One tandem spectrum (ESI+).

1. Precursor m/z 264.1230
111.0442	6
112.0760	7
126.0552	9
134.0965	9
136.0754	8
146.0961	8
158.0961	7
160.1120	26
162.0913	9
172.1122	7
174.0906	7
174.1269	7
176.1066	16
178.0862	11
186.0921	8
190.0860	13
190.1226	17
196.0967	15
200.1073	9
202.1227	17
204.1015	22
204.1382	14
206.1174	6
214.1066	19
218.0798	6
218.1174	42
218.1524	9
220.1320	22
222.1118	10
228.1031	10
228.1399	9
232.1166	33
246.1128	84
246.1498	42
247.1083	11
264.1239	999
Peaks explained: 246.1128 C14H16NO3+, 218.1174 C13H16NO2+, 160.1120 C11H14N+. Composition C14H18NO4+; not identified further. Retention time: 0.6 min.

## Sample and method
Source given for the study: environmental samples
Instrument: Q Exactive
Preparation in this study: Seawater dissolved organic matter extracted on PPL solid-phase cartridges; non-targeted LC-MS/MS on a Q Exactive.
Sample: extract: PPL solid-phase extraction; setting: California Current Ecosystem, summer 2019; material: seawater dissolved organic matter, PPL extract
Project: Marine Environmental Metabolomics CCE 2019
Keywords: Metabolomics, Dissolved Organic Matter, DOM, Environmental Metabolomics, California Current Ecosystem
